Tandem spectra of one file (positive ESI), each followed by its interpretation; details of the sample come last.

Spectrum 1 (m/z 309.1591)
Vs (above 70% of base peak)	134.0961 [C9H12N+ (loss of C10H9NO2)]
S (30-70%)	120.0804 [C8H10N+ (loss of C11H11NO2)] 281.1644 [C18H21N2O+ (loss of CO)]
M (10-30%)	127.0499 [C5H7N2O2+ (loss of C14H14)] 218.1045 [C12H14N2O2+•] 222.1272 [C16H16N+ (loss of C3H5NO2)] 309.1595 [C19H21N2O2+ (precursor)]
W (below 10%)	130.0647 [C9H8N+ (loss of C10H13NO2)] 131.0488 162.0910 [C10H12NO+ (loss of C9H9NO)] 189.1030 236.1425 [C17H18N+ (loss of C2H3NO2)] 250.1220 [C17H16NO+ (loss of C2H5NO)]
Interpretation: Ion C19H21N2O2+, likely [M+H]+ of C19H20N2O2; structure open. Likely class: Carboxylic acids and derivatives. (p = 0.99). It comes off at 11.0 min.
Possible structures for C19H20N2O2 [M+H]+ (probability): 3,6-dibenzyl-1-methylpiperazine-2,5-dione, CN1C(=O)C(Cc2ccccc2)NC(=O)C1Cc1ccccc1 (in silico) 0.16; CN1C(=O)C2CC3C=CC=CC3N2C(=O)C1Cc1ccccc1 (in silico) 0.03; none of these 0.81

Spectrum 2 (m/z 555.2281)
Vs (above 70% of base peak)	180.1381 [C11H18NO+] 244.0824 [C11H18NOS2+]
S (30-70%)	72.0806 [C4H10N+] 107.0489 [C7H7O+] 149.0233 [C8H5O3+] 153.0657 [C7H9N2O2+] 173.0087 [C7H9OS2+] 178.1223 [C11H16NO+] 206.1172 [C12H16NO2+] 212.1100 [C11H18NOS+] 285.1085
M (10-30%)	111.0260 [C6H7S+] 128.0526 [C6H10NS+] 141.0368 [C7H9OS+] 207.0652 240.1046 [C12H18NO2S+] 278.1132 [C13H16N3O4+] 351.1811 [C20H31OS2+]
Interpretation: Best ion formula, uncertain: C25H39N4O6S2+. (p = 0.67). It comes off at 14.5 min.
Possible structures for C25H38N4O6S2 [M+H]+ (probability): CC=C1NC(=O)C2CCSSCCC=CC(CC(=O)NC(C(C)C)C(=O)N2)OC(=O)C(C(C)C)NC1=O 0.08; CC=C1NC(=O)C2CSSCCC=CC(CC(=O)NC(C(C)C)C(=O)N2)OC(=O)C(C(C)CC)NC1=O (in silico) 0.04; none of these 0.88

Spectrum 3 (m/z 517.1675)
Vs (above 70% of base peak)	149.0232 [C8H5O3+] 373.0892 [C17H18NaO8+ (loss of C7H12O3)]
S (30-70%)	257.0780 [C13H14NaO4+] 517.1682 [C24H30NaO11+ (precursor)]
M (10-30%)	73.0645 [C4H9O+] 171.0048 235.0965 [C13H15O4+] 275.0887 [C13H16NaO5+] 283.0781 [C11H16NaO7+]
W (below 10%)	69.0698 [C5H9+] 167.0336 [C8H7O4+] 167.0682 [C7H12NaO3+] 189.0547 [C11H9O3+] 207.0647 [C11H11O4+] 217.0859 [C13H13O3+] 225.1686 383.1111 [C21H19O7+ (loss of C3H11NaO4)] 441.1523
Interpretation: Ion C24H30NaO11+, likely [M+Na]+ of C24H30O11; structure open. Likely class: Carboxylic acids and derivatives. (p = 0.92). It comes off at 16.4 min.

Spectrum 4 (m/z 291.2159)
Vs (above 70% of base peak)	57.0332 [C3H5O+]
S (30-70%)	59.0489 [C3H7O+] 115.0751 [C6H11O2+ (loss of C9H20O3)]
M (10-30%)	81.0695 [C6H9+] 97.0645 [C6H9O+ (loss of C9H22O4)] 99.0800 [C6H11O+ (loss of C9H20O4)] 117.0913 [C6H13O2+ (loss of C9H18O3)] 157.1217 [C9H17O2+ (loss of C6H14O3)] 189.0896 203.1063 217.1204 231.0980 231.1362 273.1468 273.1844
W (below 10%)	175.1111 [C12H15O+ (loss of C3H16O4)] 213.1272 245.1532
Interpretation: Ion C15H31O5+, likely [M+H]+ of C15H30O5; structure open. (p = 0.92). It comes off at 11.5 min.
Possible structures (probability): C=CCOCC(C)OCC(C)OCC(C)OCC(C)O as [M+H]+ 0.24; 2-[2-[2-(2-prop-2-enoxypropoxy)propoxy]propoxy]propan-1-ol, C=CCOC(C)COC(C)COC(C)COC(C)CO as [M+H]+ 0.08; PPG (5), CC(O)COC(C)COC(C)COC(C)COC(C)CO as [M+H-H2O]+ 0.04; none of these 0.64

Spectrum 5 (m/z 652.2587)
Vs (above 70% of base peak)	149.0231 [C8H5O3+] 163.0387 [C9H7O3+]
S (30-70%)	117.0542 [C5H9O3+] 189.0541 [C11H9O3+] 193.0490 [C10H9O4+] 295.1176 [C15H19O6+] 309.0942 323.1113 [C16H19O7+]
M (10-30%)	207.0640 [C11H11O4+] 233.0790 255.0851 [C12H15O6+] 283.0810 [C13H15O7+] 309.1296 341.0658 [C18H13O7+] 385.0885 417.1111 443.1291
W (below 10%)	59.0485 [C3H7O+]
Interpretation: Ion C31H42NO14+, likely [M+NH4]+ of C31H38O14; structure open. (p = 0.95). It comes off at 16.3 min.

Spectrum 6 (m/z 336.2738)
Vs (above 70% of base peak)	57.0333 [C3H5O+] 157.1224 [C9H17O2+ (loss of C8H21NO3)]
S (30-70%)	99.0802 [C6H11O+] 115.0753 [C6H11O2+] 235.1331
M (10-30%)	59.0492 [C3H7O+] 81.0698 [C6H9+] 97.0284 [C5H5O2+] 117.0911 [C6H13O2+] 149.0235 151.0756 [C9H11O2+ (loss of C8H27NO3)] 193.0495 203.0709 276.1258 318.1739
W (below 10%)	139.0386 185.0600 189.1276
Interpretation: Ion C17H38NO5+, likely [M+NH4]+ of C17H34O5; structure open. Likely class: Organooxygen compounds. (p = 0.91). It comes off at 11.7 min.

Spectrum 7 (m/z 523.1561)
Vs (above 70% of base peak)	523.1564 [C26H28NaO10+ (precursor)]
M (10-30%)	149.0230 [C8H5O3+] 257.0770 [C13H14NaO4+]
W (below 10%)	123.0420 [C5H8NaO2+] 171.0039 217.0846 [C13H13O3+] 235.0941 [C11H16NaO4+] 423.1038 [C21H20NaO8+ (loss of C5H8O2)] 425.0813 512.1839
Interpretation: Ion C26H28NaO10+, likely [M+Na]+ of C26H28O10; structure open. (p = 0.94). It comes off at 17.2 min.

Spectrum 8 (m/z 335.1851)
Vs (above 70% of base peak)	335.1830 [C19H27O5+ (precursor)]
S (30-70%)	145.1008 [C11H13+ (loss of C8H14O5)] 159.1162 [C12H15+ (loss of C7H12O5)] 161.0951 [C11H13O+ (loss of C8H14O4)] 187.1107 [C13H15O+ (loss of C6H12O4)] 201.1265 [C14H17O+ (loss of C5H10O4)] 203.0692 [C12H11O3+ (loss of C7H16O2)] 215.1065 [C14H15O2+ (loss of C5H12O3)] 215.1421 [C15H19O+ (loss of C4H8O4)] 229.1223 [C15H17O2+ (loss of C4H10O3)] 233.1158 [C14H17O3+ (loss of C5H10O2)] 243.0990 243.1366 [C16H19O2+ (loss of C3H8O3)] 257.1176 271.1308 275.1270 [C16H19O4+ (loss of C3H8O)] 289.1806 317.1725
Interpretation: Ion formula C19H27O5+; adduct and structure open. (p = 0.99). It comes off at 11.1 min.

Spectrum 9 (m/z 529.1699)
Vs (above 70% of base peak)	149.0231 [C8H5O3+]
M (10-30%)	193.0493 [C10H9O4+] 217.0856 [C13H13O3+]
W (below 10%)	261.1116 [C15H17O4+] 341.0653 [C18H13O7+ (loss of C9H16O4)] 359.0758 [C18H15O8+ (loss of C9H14O3)] 427.1375 [C23H23O8+ (loss of C4H6O3)]
Interpretation: Best ion formula, uncertain: C27H29O11+. (p = 0.65). It comes off at 15.2 min.

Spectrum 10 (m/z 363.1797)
Vs (above 70% of base peak)	363.1786 [C20H27O6+ (precursor)]
S (30-70%)	285.1473 [C18H21O3+ (loss of C2H6O3)] 299.1660 303.1590 [C18H23O4+ (loss of C2H4O2)] 317.1743 [C19H25O4+ (loss of CH2O2)] 345.1684 [C20H25O5+ (loss of H2O)]
M (10-30%)	161.0958 [C11H13O+] 185.0951 [C13H13O+ (loss of C7H14O5)] 191.1056 [C12H15O2+ (loss of C8H12O4)] 225.1268 [C16H17O+ (loss of C4H10O5)] 229.1213 [C15H17O2+ (loss of C5H10O4)] 243.1376 [C16H19O2+ (loss of C4H8O4)] 257.1152 257.1522 [C17H21O2+ (loss of C3H6O4)] 271.1306 271.1679 [C18H23O2+ (loss of C2H4O4)] 285.1117 [C17H17O4+ (loss of C3H10O2)] 345.1301
Interpretation: Ion C20H27O6+, likely [M+H]+ of C20H26O6; structure open. (p = 0.92). It comes off at 10.7 min.

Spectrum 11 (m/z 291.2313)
Vs (above 70% of base peak)	291.2317 [C19H31O2+ (precursor)]
S (30-70%)	165.1273 [C11H17O+ (loss of C8H14O)]
M (10-30%)	191.1429 [C13H19O+ (loss of C6H12O)] 255.2105 [C19H27+ (loss of 2 H2O)] 273.2211 [C19H29O+ (loss of H2O)]
W (below 10%)	81.0696 [C6H9+] 95.0853 [C7H11+ (loss of C12H20O2)] 107.0854 [C8H11+ (loss of C11H20O2)] 109.1011 [C8H13+ (loss of C11H18O2)] 111.0803 [C7H11O+ (loss of C12H20O)] 121.0643 [C8H9O+ (loss of C11H22O)] 137.1323 [C10H17+ (loss of C9H14O2)] 139.0748 [C8H11O2+ (loss of C11H20)] 147.1169 [C11H15+ (loss of C8H16O2)] 149.0959 [C10H13O+ (loss of C9H18O)] 163.1115 [C11H15O+ (loss of C8H16O)] 199.1477 235.1685 [C15H23O2+ (loss of C4H8)]
Interpretation: Ion C19H31O2+, likely [M+H]+ of C19H30O2; structure open. (p = 0.89). It comes off at 17.0 min.

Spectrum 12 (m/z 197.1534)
Vs (above 70% of base peak)	141.0909 [C8H13O2+ (loss of C4H8)] 197.1534 [C12H21O2+ (precursor)]
W (below 10%)	57.0697 [C4H9+ (loss of C8H12O2)] 127.0752
Interpretation: Ion formula C12H21O2+; adduct and structure open. (p = 1.00). It comes off at 16.8 min.

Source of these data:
Source given for the study: environmental samples
Mass spectrometer: Q Exactive
Preparation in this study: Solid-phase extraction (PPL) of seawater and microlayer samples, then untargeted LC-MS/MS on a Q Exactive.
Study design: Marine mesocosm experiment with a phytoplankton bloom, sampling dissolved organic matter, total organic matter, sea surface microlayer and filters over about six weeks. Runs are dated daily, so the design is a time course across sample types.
Extract: solid-phase extraction (PPL)
Material: dissolved organic matter
Setting: seaspray mesocosm
Study: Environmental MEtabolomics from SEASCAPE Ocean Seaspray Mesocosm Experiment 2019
